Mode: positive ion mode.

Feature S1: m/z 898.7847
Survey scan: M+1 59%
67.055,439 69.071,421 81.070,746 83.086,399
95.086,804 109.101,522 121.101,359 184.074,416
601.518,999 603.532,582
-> Lipid: TG 54:5 (C57H100O6, [M+NH4]+). Retention 11.7 min. Energy setting: 30.
Fragment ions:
- 121.101: C9H13+
- 109.101: C8H13+
- 95.086: C7H11+
- 83.086: C6H11+
- 81.070: C6H9+
- 69.071: C5H9+
- 67.055: C5H7+

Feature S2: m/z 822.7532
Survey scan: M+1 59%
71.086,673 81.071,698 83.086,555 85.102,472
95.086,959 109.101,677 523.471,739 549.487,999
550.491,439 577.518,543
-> [M+NH4]+ of TG 48:1, C51H96O6 (rule-based lipid annotation). Sum composition; the individual chains are not resolved. Retention 11.7 min. Energy setting: 30.
Fragment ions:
- 109.101: C8H13+
- 95.086: C7H11+
- 85.102: C6H13+
- 83.086: C6H11+
- 81.071: C6H9+
- 71.086: C5H11+

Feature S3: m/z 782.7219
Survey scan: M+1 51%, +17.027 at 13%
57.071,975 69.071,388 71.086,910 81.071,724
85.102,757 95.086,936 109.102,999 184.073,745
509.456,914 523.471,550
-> [M+NH4]+ of TG 45:0, C48H92O6 (rule-based lipid annotation). Retention 11.7 min. Energy setting: 30.
Fragment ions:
- 109.102: C8H13+
- 95.086: C7H11+
- 85.102: C6H13+
- 81.071: C6H9+
- 71.086: C5H11+
- 69.071: C5H9+
- 57.071: C4H9+

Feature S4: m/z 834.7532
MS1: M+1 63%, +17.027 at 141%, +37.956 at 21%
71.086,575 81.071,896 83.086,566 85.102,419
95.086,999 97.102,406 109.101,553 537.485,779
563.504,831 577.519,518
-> Best ion formula, uncertain: C52H100NO6+. Retention 11.8 min. Energy setting: 30.
Fragment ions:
- 577.519: C37H69O4+
- 563.504: C36H67O4+
- 109.101: C8H13+
- 97.102: C7H13+
- 95.086: C7H11+
- 85.102: C6H13+
- 83.086: C6H11+
- 81.071: C6H9+
- 71.086: C5H11+

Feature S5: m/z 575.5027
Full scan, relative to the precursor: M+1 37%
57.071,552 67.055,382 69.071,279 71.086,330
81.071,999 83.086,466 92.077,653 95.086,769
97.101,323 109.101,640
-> The ion is C37H67O4+. (p = 1.00). Retention 11.8 min. Energy setting: 30.
Fragment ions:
- 109.101: C8H13+
- 97.101: C7H13+
- 95.086: C7H11+
- 83.086: C6H11+
- 81.071: C6H9+
- 71.086: C5H11+
- 69.071: C5H9+
- 67.055: C5H7+
- 57.071: C4H9+

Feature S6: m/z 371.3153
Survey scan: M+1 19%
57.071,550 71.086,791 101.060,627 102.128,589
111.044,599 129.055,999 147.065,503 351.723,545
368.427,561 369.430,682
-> The ion is C22H43O4+. (p = 0.98). Retention 11.8 min. Energy setting: 30.
Fragment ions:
- 147.065: C6H11O4+
- 129.055: C6H9O3+
- 111.044: C6H7O2+
- 101.060: C5H9O2+
- 71.086: C5H11+
- 57.071: C4H9+

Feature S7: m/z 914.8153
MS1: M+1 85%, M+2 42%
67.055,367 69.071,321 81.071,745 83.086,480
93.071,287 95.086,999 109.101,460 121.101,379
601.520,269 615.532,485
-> Likely formula C58H104O6 ([M+NH4]+, ion C58H108NO6+). (p = 0.96). Retention 11.8 min. Energy setting: 30.
Fragment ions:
- 601.520: C39H69O4+
- 121.101: C9H13+
- 109.101: C8H13+
- 95.086: C7H11+
- 93.071: C7H9+
- 83.086: C6H11+
- 81.071: C6H9+
- 69.071: C5H9+
- 67.055: C5H7+

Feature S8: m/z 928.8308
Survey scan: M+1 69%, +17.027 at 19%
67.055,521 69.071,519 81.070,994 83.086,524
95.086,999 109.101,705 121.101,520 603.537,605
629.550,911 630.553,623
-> Lipid: TG 56:4 (C59H106O6, [M+NH4]+). Sum composition; the individual chains are not resolved. Retention 11.9 min. Energy setting: 30.
Fragment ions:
- 603.537: C39H71O4+
- 121.101: C9H13+
- 109.101: C8H13+
- 95.086: C7H11+
- 83.086: C6H11+
- 81.070: C6H9+
- 69.071: C5H9+
- 67.055: C5H7+

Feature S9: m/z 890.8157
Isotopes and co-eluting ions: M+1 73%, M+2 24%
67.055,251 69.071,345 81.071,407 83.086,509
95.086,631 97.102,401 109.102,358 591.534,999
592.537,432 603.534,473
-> Lipid: TG 53:2 (C56H104O6, [M+NH4]+). Sum composition; the individual chains are not resolved. Retention 11.9 min. Energy setting: 30.
Fragment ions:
- 109.102: C8H13+
- 97.102: C7H13+
- 95.086: C7H11+
- 83.086: C6H11+
- 81.071: C6H9+
- 69.071: C5H9+
- 67.055: C5H7+

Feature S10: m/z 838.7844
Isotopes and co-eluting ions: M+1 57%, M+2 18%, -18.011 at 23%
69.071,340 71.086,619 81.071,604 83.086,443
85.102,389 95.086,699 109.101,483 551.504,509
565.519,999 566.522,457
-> triacylglycerol; TG 49:0; C52H100O6; [M+NH4]+. Retention 11.9 min. Energy setting: 30.
Fragment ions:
- 551.504: C35H67O4+
- 109.101: C8H13+
- 95.086: C7H11+
- 85.102: C6H13+
- 83.086: C6H11+
- 81.071: C6H9+
- 71.086: C5H11+
- 69.071: C5H9+

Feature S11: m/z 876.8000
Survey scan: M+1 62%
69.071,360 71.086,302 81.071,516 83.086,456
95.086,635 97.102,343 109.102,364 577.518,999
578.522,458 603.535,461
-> triacylglycerol; TG 52:2; C55H102O6; [M+NH4]+. Sum composition; the individual chains are not resolved. Retention 11.9 min. Energy setting: 30.
Fragment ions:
- 109.102: C8H13+
- 97.102: C7H13+
- 95.086: C7H11+
- 83.086: C6H11+
- 81.071: C6H9+
- 71.086: C5H11+
- 69.071: C5H9+

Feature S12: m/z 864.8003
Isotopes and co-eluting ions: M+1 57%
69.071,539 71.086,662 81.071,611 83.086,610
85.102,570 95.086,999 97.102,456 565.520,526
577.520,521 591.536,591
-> Lipid: TG 51:1 (C54H102O6, [M+NH4]+). Retention 12.0 min. Energy setting: 30.
Fragment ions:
- 591.536: C38H71O4+
- 577.520: C37H69O4+
- 565.520: C36H69O4+
- 97.102: C7H13+
- 95.086: C7H11+
- 85.102: C6H13+
- 83.086: C6H11+
- 81.071: C6H9+
- 71.086: C5H11+
- 69.071: C5H9+

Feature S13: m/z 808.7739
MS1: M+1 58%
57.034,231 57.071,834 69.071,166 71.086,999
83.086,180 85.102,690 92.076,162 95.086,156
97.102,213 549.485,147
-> Likely formula C51H98O5 ([M+NH4]+, ion C51H102NO5+). (p = 0.96). Retention 12.0 min. Energy setting: 30.
Fragment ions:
- 97.102: C7H13+
- 95.086: C7H11+
- 85.102: C6H13+
- 83.086: C6H11+
- 71.086: C5H11+
- 69.071: C5H9+
- 57.071: C4H9+
- 57.034: C3H5O+

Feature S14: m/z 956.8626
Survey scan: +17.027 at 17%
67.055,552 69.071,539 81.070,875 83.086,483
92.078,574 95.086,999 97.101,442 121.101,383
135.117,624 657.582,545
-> Likely formula C61H110O6 ([M+NH4]+, ion C61H114NO6+). (p = 1.00). Retention 12.0 min. Energy setting: 30.
Fragment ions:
- 657.582: C43H77O4+
- 135.117: C10H15+
- 121.101: C9H13+
- 97.101: C7H13+
- 95.086: C7H11+
- 83.086: C6H11+
- 81.070: C6H9+
- 69.071: C5H9+
- 67.055: C5H7+

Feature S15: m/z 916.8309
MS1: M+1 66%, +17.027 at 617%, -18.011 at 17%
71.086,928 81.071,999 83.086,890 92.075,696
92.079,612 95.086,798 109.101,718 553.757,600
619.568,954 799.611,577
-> Likely formula C58H106O6 ([M+NH4]+, ion C58H110NO6+). (p = 1.00). Retention 12.0 min. Energy setting: 30.
Fragment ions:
- 619.568: C40H75O4+
- 109.101: C8H13+
- 95.086: C7H11+
- 83.086: C6H11+
- 81.071: C6H9+
- 71.086: C5H11+

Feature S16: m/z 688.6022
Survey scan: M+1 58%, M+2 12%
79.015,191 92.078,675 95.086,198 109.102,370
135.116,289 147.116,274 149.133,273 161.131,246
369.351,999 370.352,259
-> Lipid: CE 20:5 (C47H74O2, [M+NH4]+). Double-bond position and branching are not determined. Retention 12.0 min. Energy setting: 30.
Fragment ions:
- 149.133: C11H17+
- 109.102: C8H13+
- 95.086: C7H11+

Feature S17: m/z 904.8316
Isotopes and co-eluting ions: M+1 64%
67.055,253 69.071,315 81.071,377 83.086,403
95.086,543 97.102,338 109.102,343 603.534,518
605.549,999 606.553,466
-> Level 3: TG 54:2 | C57H106O6 | [M+NH4]+. Retention 12.0 min. Energy setting: 30.
Fragment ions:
- 109.102: C8H13+
- 97.102: C7H13+
- 95.086: C7H11+
- 83.086: C6H11+
- 81.071: C6H9+
- 69.071: C5H9+
- 67.055: C5H7+

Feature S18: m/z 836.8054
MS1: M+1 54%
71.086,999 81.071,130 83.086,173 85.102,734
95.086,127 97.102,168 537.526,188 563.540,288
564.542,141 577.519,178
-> Likely formula C53H102O5 ([M+NH4]+, ion C53H106NO5+). (p = 0.97). Retention 12.1 min. Energy setting: 30.
Fragment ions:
- 563.540: C37H71O3+
- 537.526: C35H69O3+
- 97.102: C7H13+
- 95.086: C7H11+
- 85.102: C6H13+
- 83.086: C6H11+
- 81.071: C6H9+
- 71.086: C5H11+

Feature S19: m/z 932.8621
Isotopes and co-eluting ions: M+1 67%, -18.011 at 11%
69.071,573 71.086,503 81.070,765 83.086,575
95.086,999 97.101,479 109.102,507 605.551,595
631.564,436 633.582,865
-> The ion is C59H114NO6+. Likely class: Glycerolipids. (p = 1.00). Retention 12.1 min. Energy setting: 30.
Fragment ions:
- 605.551: C39H73O4+
- 109.102: C8H13+
- 97.101: C7H13+
- 95.086: C7H11+
- 83.086: C6H11+
- 81.070: C6H9+
- 71.086: C5H11+
- 69.071: C5H9+

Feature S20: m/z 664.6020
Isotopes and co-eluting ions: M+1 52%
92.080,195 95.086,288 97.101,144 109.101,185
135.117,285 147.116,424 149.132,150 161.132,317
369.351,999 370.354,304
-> Level 3: CE 18:3 | C45H74O2 | [M+NH4]+. Retention 12.1 min. Energy setting: 30.
Fragment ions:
- 161.132: C12H17+
- 149.132: C11H17+
- 147.116: C11H15+
- 135.117: C10H15+
- 109.101: C8H13+
- 97.101: C7H13+
- 95.086: C7H11+

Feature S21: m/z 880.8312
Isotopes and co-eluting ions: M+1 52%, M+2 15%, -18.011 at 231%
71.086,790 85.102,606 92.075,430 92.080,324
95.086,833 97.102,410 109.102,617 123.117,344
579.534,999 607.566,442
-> [M+NH4]+ of TG 52:0, C55H106O6 (rule-based lipid annotation). Retention 12.2 min. Energy setting: 30.
Fragment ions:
- 123.117: C9H15+
- 109.102: C8H13+
- 97.102: C7H13+
- 95.086: C7H11+
- 85.102: C6H13+
- 71.086: C5H11+

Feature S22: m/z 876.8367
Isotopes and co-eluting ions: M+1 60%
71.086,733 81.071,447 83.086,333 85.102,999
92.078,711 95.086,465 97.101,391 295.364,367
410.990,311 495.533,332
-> Best ion formula, uncertain: C56H110NO5+. Retention 12.2 min. Energy setting: 30.
Fragment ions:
- 97.101: C7H13+
- 95.086: C7H11+
- 85.102: C6H13+
- 83.086: C6H11+
- 81.071: C6H9+
- 71.086: C5H11+

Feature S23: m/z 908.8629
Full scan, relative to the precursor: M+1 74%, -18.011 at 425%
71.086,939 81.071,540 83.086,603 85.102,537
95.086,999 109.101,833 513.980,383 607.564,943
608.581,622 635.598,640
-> The ion is C57H114NO6+. (p = 1.00). Retention 12.3 min. Energy setting: 30.
Fragment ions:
- 635.598: C41H79O4+
- 109.101: C8H13+
- 95.086: C7H11+
- 85.102: C6H13+
- 83.086: C6H11+
- 81.071: C6H9+
- 71.086: C5H11+

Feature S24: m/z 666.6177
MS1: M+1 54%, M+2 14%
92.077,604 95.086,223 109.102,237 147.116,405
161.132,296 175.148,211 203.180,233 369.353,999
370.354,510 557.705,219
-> CE 18:2, C45H76O2, [M+NH4]+; cholesteryl ester by its class-specific fragments. Retention 12.3 min. Energy setting: 30.
Fragment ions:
- 369.353: C27H45+
- 203.180: C15H23+
- 175.148: C13H19+
- 161.132: C12H17+
- 147.116: C11H15+
- 109.102: C8H13+
- 95.086: C7H11+

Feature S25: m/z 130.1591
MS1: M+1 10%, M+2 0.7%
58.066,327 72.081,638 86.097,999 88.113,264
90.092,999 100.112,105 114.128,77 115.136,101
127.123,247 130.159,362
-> The ion is C8H20N+. Likely class: Organonitrogen compounds. (p = 0.95). Retention 12.6 min. Energy setting: 30.
Fragment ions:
- 130.159: C8H20N+ precursor
- 114.128: C7H16N+ (loss of CH4)
- 100.112: C6H14N+ (loss of C2H6)
- 88.113: C5H14N+ (loss of C3H6)
- 86.097: C5H12N+ (loss of C3H8)
- 72.081: C4H10N+ (loss of C4H10)
- 58.066: C3H8N+ (loss of C5H12)
Candidates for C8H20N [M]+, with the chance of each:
- diethyl-methyl-propylazanium, CCC[N+](C)(CC)CC: 0.06
- Tetraethylammonium, CC[N+](CC)(CC)CC: 0.04
- something else: 0.90

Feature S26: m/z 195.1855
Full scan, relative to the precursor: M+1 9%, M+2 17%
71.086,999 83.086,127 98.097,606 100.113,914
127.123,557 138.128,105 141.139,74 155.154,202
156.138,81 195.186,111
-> The ion is C12H23N2+. (p = 0.96). Retention 12.6 min. Energy setting: 30.
Fragment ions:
- 195.186: C12H23N2+ precursor
- 155.154: C9H19N2+ (loss of C3H4)
- 141.139: C8H17N2+ (loss of C4H6)
- 138.128: C9H16N+ (loss of C3H7N)
- 127.123: C7H15N2+ (loss of C5H8)
- 100.113: C6H14N+ (loss of C6H9N)
- 98.097: C6H12N+ (loss of C6H11N)
- 83.086: C6H11+ (loss of C6H12N2)
- 71.086: C5H11+ (loss of C7H12N2)

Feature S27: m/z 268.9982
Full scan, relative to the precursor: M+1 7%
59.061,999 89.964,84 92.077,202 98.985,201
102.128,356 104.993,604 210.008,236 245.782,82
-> No annotation. Retention 13.2 min. Energy setting: 30.

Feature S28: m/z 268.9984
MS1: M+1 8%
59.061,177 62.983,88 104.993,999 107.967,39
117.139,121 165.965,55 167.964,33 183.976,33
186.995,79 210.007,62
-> No annotation. Retention 13.5 min. Energy setting: 30.

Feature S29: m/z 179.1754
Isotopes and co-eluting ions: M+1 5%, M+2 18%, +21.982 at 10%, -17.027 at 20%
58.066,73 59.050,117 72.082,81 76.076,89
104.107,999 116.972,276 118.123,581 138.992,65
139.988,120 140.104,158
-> The ion is C8H23N2O2+. Another ion of the same compound would help confirm this. (p = 0.92). Retention 13.5 min. Energy setting: 30.
Fragment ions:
- 118.123: C6H16NO+ (loss of C2H7NO)
- 104.107: C5H14NO+ (loss of C3H9NO)
- 76.076: C3H10NO+ (loss of C5H13NO)
- 72.082: C4H10N+ (loss of C4H13NO2)
- 59.050: C3H7O+ (loss of C5H16N2O)
- 58.066: C3H8N+ (loss of C5H15NO2)

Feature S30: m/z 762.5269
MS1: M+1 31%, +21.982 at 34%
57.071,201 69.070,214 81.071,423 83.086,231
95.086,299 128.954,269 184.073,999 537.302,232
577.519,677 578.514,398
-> Lipid: PS 34:1 (C40H76NO10P, [M+H]+). Retention 13.5 min. Energy setting: 30.
Fragment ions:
- 95.086: C7H11+
- 83.086: C6H11+
- 81.071: C6H9+
- 69.070: C5H9+
- 57.071: C4H9+

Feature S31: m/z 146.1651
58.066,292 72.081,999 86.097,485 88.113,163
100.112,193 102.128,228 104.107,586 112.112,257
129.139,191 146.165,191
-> Likely formula C7H19N3 ([M+H]+, ion C7H20N3+). (p = 0.97). Retention 13.6 min. Energy setting: 30.
Fragment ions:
- 146.165: C7H20N3+ precursor
- 129.139: C7H17N2+ (loss of NH3)
- 102.128: C6H16N+ (loss of CH4N2)
- 100.112: C6H14N+ (loss of CH6N2)
- 88.113: C5H14N+ (loss of C2H6N2)
- 86.097: C5H12N+ (loss of C2H8N2)
- 72.081: C4H10N+ (loss of C3H10N2)
- 58.066: C3H8N+ (loss of C4H12N2)
Candidates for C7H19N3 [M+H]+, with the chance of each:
- spermidine, NCCCCNCCCN: 0.49
- something else: 0.51

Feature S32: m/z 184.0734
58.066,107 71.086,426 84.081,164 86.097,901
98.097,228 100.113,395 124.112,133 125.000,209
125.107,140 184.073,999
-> The ion is C5H15NO4P+. Possibly formed in the source. (p = 0.98). Retention 13.6 min. Energy setting: 30.
Fragment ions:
- 184.073: C5H15NO4P+ precursor
- 125.000: C2H6O4P+ (loss of C3H9N)
- 86.097: C5H12N+ (loss of H3PO4)
- 84.081: C5H10N+ (loss of H5O4P)
- 71.086: C5H11+ (loss of H4NO4P)
- 58.066: C3H8N+ (loss of C2H7O4P)

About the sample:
Source: Homo sapiens
Mass spectrometer: Thermo Q Exactive Orbitrap
Sample metadata: strain: THP1; material: cultured cells; genotype: IFITM3 overexpression; chromatography: Reversed phase; ACQUITY UPLC HSS T3 (150 x 2.1mm,1.8um); group: THP1 Oe-IFITM3
Title: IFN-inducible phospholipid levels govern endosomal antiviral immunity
